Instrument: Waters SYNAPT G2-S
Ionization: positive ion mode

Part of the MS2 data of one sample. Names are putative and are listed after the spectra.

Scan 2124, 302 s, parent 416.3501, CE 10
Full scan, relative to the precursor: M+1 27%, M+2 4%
105.0688 13 C8H9+
147.1179 14
161.1323 97 C12H17+
162.1346 13
255.2095 94 C19H27+
273.2194 33 C19H29O+
398.3371 87
398.3443 34
399.3442 27
416.3510 999 C27H46NO2+ (precursor)
Scan 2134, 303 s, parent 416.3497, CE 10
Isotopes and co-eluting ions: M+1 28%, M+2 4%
119.0853 23 C9H11+
161.1312 88 C12H17+
162.1361 22
213.1628 22 C16H21+
255.2092 61 C19H27+
273.2223 43
274.2239 24
398.3401 84 C27H44NO+ loss of H2O
399.3414 31
416.3500 999 C27H46NO2+ (precursor)
Scan 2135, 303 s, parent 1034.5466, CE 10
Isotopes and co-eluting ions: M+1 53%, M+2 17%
255.2101 8 C19H27+
273.2170 6
396.3156 6
398.3390 14 C27H44NO+
416.3506 52 C27H46NO2+
417.3588 6
911.8436 6
973.9312 8
983.9963 7
1034.5486 999 C50H84NO21+ (precursor)
Scan 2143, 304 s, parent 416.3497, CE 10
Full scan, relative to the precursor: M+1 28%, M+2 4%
145.1016 29 C11H13+
159.1183 27
161.1314 77 C12H17+
173.1301 17
215.1790 31 C16H23+
255.2085 66 C19H27+
273.2188 34 C19H29O+
398.3377 108 C27H44NO+ loss of H2O
399.3395 37
416.3501 999 C27H46NO2+ (precursor)
Scan 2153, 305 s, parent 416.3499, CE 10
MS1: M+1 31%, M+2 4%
105.0697 40 C8H9+
127.1316 24
159.1167 31 C12H15+
161.1325 99 C12H17+
215.1767 22
255.2076 90
273.2213 82 C19H29O+
398.3399 175 C27H44NO+ loss of H2O
399.3362 38
416.3504 999 C27H46NO2+ (precursor)
Scan 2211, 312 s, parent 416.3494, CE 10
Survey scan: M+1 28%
133.0974 27
135.0475 49
145.0970 30
161.1321 105 C12H17+
163.1110 25 C11H15O+
215.1781 33 C16H23+
273.2170 25
398.3389 90 C27H44NO+ loss of H2O
399.3410 48
416.3493 999 C27H46NO2+ (precursor)
Scan 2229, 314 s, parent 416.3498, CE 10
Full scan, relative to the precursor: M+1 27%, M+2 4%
117.0705 50 C9H9+
161.1308 38 C12H17+
255.2091 169 C19H27+
273.2184 80
343.2929 38
398.3379 83 C27H44NO+ loss of H2O
398.3457 66
399.3432 38
413.3450 32
416.3515 999 C27H46NO2+ (precursor)
Scan 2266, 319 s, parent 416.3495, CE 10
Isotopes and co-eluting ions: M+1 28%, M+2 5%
117.0707 56
159.1153 56 C12H15+
161.1309 118 C12H17+
194.9240 50
213.1631 37 C16H21+
214.1707 36 C16H22+•
273.2207 128 C19H29O+
398.3401 123 C27H44NO+ loss of H2O
399.3409 36
416.3482 999 C27H46NO2+ (precursor)
Scan 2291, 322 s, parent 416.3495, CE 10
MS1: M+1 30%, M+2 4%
105.0687 60 C8H9+
106.0717 57
123.1175 67 C9H15+
126.1250 60
161.1331 135
215.1776 76 C16H23+
242.0524 58
255.2090 153 C19H27+
398.3382 299 C27H44NO+ loss of H2O
416.3486 999 C27H46NO2+ (precursor)
Scan 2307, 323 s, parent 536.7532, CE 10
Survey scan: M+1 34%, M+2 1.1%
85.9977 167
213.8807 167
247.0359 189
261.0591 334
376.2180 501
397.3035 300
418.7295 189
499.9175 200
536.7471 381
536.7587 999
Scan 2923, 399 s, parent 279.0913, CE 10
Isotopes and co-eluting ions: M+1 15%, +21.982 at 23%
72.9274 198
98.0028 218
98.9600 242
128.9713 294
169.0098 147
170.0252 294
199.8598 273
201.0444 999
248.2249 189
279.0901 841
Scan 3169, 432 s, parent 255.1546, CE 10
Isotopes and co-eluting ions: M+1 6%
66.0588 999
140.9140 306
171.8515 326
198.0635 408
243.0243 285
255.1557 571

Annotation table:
2124 (416.3501): Composition C27H46NO2+; not identified further. May be an in-source fragment.
2134 (416.3497): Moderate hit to Tomatidine, CC12CCC3C(CCC4CC(O)CCC43C)C1CC1OC3(CCC(C)CN3)C(C)C12; C27H45NO2 as [M+H]+. The formula is firmer than the structure.
2135 (1034.5466): Tomatine, CC1CCC2(NC1)OC1CC3C4CCC5CC(OC6OC(CO)C(OC7OC(CO)C(O)C(OC8OCC(O)C(O)C8O)C7OC7OC(CO)C(O)C(O)C7O)C(O)C6O)CCC5(C)C4CCC3(C)C1C2C or a close isomer (C50H83NO21, [M+H]+).
Chance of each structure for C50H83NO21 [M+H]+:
- Tomatine, CC1CCC2(NC1)OC1CC3C4CCC5CC(OC6OC(CO)C(OC7OC(CO)C(O)C(OC8OCC(O)C(O)C8O)C7OC7OC(CO)C(O)C(O)C7O)C(O)C6O)CCC5(C)C4CCC3(C)C1C2C 0.44
- CC1CCC2(NC1)OC1CC3C4CCC5CC(OC6OC(CO)C(OC7OC(CO)C(OC8OCC(O)C(O)C8O)C(O)C7OC7OC(CO)C(O)C(O)C7O)C(O)C6O)CCC5(C)C4CCC3(C)C1C2C 0.08
- CC1CCC2(NC1)OC1CC3C4CCC5CC(C6(OC7OC(CO)C(O)C(O)C7O)OC(CO)C(O)C(OC7OC(CO)C(O)C(O)C7O)C6OC6OCC(O)C(O)C6O)CCC5(C)C4CCC3(C)C1C2C 0.06
- CC1CCC2(NC1)OC1CC3C4CCC5CC(OC6OC(CO)C(OC7OC(CO)C(O)C(OC8OCC(O)C(O)C8O)C7O)C(O)C6OC6OC(CO)C(O)C(O)C6O)CCC5(C)C4CCC3(C)C1C2C 0.05
- CC1CCC2(NC1)OC1CC3C4CCC5CC(OC6OC(CO)C(OC7OC(CO)C(O)C(O)C7OC7OC(CO)C(O)C(O)C7O)C(OC7OCC(O)C(O)C7O)C6O)CCC5(C)C4CCC3(C)C1C2C 0.04
- something else 0.33
2143 (416.3497): Tentative: Tomatidine (C27H45NO2, [M+H]+), C1CC2C(CCC3CC(O)CCC32C)C2CC3OC4(CCC(C)CN4)C(C)C3C12C, or a close isomer.
2153 (416.3499): Composition C27H46NO2+; not identified further. May be an in-source fragment.
2211 (416.3494): Composition C27H46NO2+; not identified further. May be an in-source fragment.
2229 (416.3498): Composition C27H46NO2+; not identified further. May be an in-source fragment.
2266 (416.3495): Composition C27H46NO2+; not identified further. May be an in-source fragment.
2291 (416.3495): Composition C27H46NO2+; not identified further. Likely class: Steroids and steroid derivatives. May be an in-source fragment.
2307 (536.7532): No confident match or formula.
2923 (279.0913): Unassigned.
3169 (255.1546): No confident match or formula.
